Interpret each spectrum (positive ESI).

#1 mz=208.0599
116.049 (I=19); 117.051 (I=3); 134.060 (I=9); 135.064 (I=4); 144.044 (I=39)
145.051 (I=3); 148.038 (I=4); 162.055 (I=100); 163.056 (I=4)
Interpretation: Likely formula C10H9NO4 ([M+H]+, ion C10H10NO4+). Likely class: Indoles and derivatives. RT = 2.0 min.
Assigned peaks: 116.049 C8H6N+ | 134.060 C8H8NO+ | 144.044 C9H6NO+ | 162.055 C9H8NO2+
Structure candidates for C10H9NO4 [M+H]+, most likely first: 2-(7-hydroxy-2-oxo-1,3-dihydroindol-3-yl)acetic acid, O=C(O)CC1C(=O)Nc2c(O)cccc21 (14%) | 2-(6-hydroxy-2-oxo-1,3-dihydroindol-3-yl)acetic acid, O=C(O)CC1C(=O)Nc2cc(O)ccc21 (5%) | 2-(5-hydroxy-2-oxo-1,3-dihydroindol-3-yl)acetic acid, O=C(O)CC1C(=O)Nc2ccc(O)cc21 (in silico) (3%) | something else (78%)

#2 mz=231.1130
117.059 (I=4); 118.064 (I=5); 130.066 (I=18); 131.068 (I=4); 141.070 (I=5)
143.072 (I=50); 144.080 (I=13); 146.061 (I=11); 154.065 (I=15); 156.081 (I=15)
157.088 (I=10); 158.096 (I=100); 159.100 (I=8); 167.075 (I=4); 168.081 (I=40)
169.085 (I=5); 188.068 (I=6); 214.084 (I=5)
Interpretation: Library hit: Tetrahydroharman-3-carboxylic acid; C13H14N2O2; [M+H]+; CC1NC(C(=O)O)Cc2c1[nH]c1ccccc21. Compound class: Alkaloids and derivatives / Harmala alkaloids. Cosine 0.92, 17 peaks. RT = 2.1 min.
Assigned peaks: 118.064 C8H8N+ | 130.066 C9H8N+ indolylmethyl (quinolinium) | 143.072 C10H9N+• | 144.080 C10H10N+ | 154.065 C11H8N+ | 156.081 C11H10N+ | 157.088 C11H11N+• | 158.096 C11H12N+ | 168.081 C12H10N+

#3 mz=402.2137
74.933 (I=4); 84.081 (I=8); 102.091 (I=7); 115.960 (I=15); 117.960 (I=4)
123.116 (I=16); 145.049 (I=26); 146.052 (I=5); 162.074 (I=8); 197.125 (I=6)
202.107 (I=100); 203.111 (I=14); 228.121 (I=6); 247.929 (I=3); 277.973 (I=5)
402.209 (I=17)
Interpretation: No annotation. RT = 2.3 min

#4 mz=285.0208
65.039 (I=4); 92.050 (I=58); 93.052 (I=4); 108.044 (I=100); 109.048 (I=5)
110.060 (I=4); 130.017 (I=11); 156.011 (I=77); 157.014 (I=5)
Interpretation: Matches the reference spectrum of Sulfachloropyridazine. Formula C10H9ClN4O2S, ion [M+H]+, structure Nc1ccc(S(=O)(=O)Nc2ccc(Cl)nn2)cc1. Compound class: Benzenoids / Benzene and substituted derivatives. RT = 2.6 min.
Assigned peaks: 65.039 C5H5+ | 92.050 C6H6N+ (*c1ccc(N)cc1) | 108.044 C6H6NO+ | 110.060 C6H8NO+ | 130.017 C4H5ClN3+ (*Nc1ccc(Cl)nn1) | 156.011 C6H6NO2S+ (*S(=O)(=O)c1ccc(N)cc1)

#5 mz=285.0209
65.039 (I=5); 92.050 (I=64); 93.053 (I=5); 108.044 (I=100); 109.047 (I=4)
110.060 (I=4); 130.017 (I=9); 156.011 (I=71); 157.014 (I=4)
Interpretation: Neutral formula C10H9ClN4O2S ([M+H]+); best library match Sulfachloropyridazine, SMILES Nc1ccc(S(=O)(=O)Nc2ccc(Cl)nn2)cc1. Belongs to Benzenoids > Benzene and substituted derivatives. RT = 2.6 min.
Assigned peaks: 65.039 C5H5+ | 92.050 C6H6N+ (*c1ccc(N)cc1) | 108.044 C6H6NO+ | 110.060 C6H8NO+ | 130.017 C4H5ClN3+ (*Nc1ccc(Cl)nn1) | 156.011 C6H6NO2S+ (*S(=O)(=O)c1ccc(N)cc1)

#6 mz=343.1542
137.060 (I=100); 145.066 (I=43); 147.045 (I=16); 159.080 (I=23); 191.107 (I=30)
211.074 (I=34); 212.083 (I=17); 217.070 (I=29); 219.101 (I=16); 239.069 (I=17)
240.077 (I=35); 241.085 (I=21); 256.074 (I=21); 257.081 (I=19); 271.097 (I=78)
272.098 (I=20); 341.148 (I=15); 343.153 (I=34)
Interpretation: Composition C20H23O5+; not identified further. RT = 2.8 min.
Assigned peaks: 137.060 C8H9O2+ | 159.080 C11H11O+ | 191.107 C12H15O2+ | 212.083 C14H12O2+• | 219.101 C13H15O3+ | 240.077 C15H12O3+• | 256.074 C15H12O4+• | 257.081 C15H13O4+ | 271.097 C16H15O4+

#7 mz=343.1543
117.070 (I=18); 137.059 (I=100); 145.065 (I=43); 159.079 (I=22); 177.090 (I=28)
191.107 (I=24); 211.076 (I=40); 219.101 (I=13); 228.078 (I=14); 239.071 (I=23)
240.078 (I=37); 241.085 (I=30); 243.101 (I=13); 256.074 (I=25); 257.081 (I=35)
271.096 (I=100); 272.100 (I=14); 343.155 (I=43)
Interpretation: Composition C20H23O5+; not identified further. RT = 2.8 min.
Assigned peaks: 117.070 C9H9+ | 137.059 C8H9O2+ | 145.065 C10H9O+ | 177.090 C11H13O2+ | 191.107 C12H15O2+ | 211.076 C14H11O2+ | 219.101 C13H15O3+ | 228.078 C14H12O3+• | 239.071 C15H11O3+ | 240.078 C15H12O3+• | 243.101 C15H15O3+ | 256.074 C15H12O4+• | 257.081 C15H13O4+ | 271.096 C16H15O4+ | 343.155 precursor

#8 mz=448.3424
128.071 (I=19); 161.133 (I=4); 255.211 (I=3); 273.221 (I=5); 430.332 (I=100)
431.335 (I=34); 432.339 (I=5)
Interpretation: Composition C27H46NO4+; not identified further. Likely class: Steroids and steroid derivatives. RT = 2.9 min.
Assigned peaks: 128.071 C6H10NO2+ | 161.133 C12H17+ | 273.221 C19H29O+ | 430.332 C27H44NO3+

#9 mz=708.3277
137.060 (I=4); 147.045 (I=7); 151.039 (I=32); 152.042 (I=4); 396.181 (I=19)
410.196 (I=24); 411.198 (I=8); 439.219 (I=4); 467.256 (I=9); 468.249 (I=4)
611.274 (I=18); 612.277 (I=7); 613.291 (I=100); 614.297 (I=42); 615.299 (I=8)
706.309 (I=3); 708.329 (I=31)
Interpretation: Unknown. RT = 3.0 min

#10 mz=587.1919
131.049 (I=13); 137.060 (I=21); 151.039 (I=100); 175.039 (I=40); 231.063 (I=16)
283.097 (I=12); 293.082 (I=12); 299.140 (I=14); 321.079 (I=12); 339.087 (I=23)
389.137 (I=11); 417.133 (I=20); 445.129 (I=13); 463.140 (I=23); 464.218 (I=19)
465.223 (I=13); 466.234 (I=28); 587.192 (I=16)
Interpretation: Formula only (level 4): C32H31F3N2O3, [M+K]+. RT = 3.2 min.
Assigned peaks: 131.049 C9H7O+ | 151.039 C8H7O3+ | 175.039 C10H7O3+ | 231.063 C11H10F3O2+ | 299.140 C17H24KO2+ | 339.087 C20H12F3NO+• | 389.137 C20H23F3KNO+• | 445.129 C25H21F3KN2+ | 464.218 C29H29F3NO+ | 465.223 C29H31F2O3+ | 466.234 C29H31F3NO+ | 587.192 precursor

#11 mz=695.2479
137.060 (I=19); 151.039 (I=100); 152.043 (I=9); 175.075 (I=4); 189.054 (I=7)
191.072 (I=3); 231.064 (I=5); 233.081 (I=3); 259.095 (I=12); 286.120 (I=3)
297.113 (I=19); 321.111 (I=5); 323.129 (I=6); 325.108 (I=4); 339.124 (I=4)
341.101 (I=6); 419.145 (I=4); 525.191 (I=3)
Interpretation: Composition C40H39O11+; not identified further. RT = 3.4 min.
Assigned peaks: 137.060 C8H9O2+ | 151.039 C8H7O3+ | 175.075 C11H11O2+ | 189.054 C11H9O3+ | 297.113 C18H17O4+ | 325.108 C19H17O5+ | 341.101 C19H17O6+

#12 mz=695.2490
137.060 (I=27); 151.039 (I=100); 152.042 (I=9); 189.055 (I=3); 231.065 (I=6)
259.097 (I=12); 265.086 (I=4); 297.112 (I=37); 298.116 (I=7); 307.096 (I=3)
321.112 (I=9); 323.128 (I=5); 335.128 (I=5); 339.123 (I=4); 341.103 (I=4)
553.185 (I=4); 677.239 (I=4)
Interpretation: Composition C40H39O11+; not identified further. RT = 3.5 min.
Assigned peaks: 137.060 C8H9O2+ | 151.039 C8H7O3+ | 231.065 C13H11O4+ | 259.097 C15H15O4+ | 265.086 C17H13O3+ | 297.112 C18H17O4+ | 321.112 C20H17O4+ | 323.128 C20H19O4+ | 335.128 C21H19O4+ | 553.185 C33H29O8+
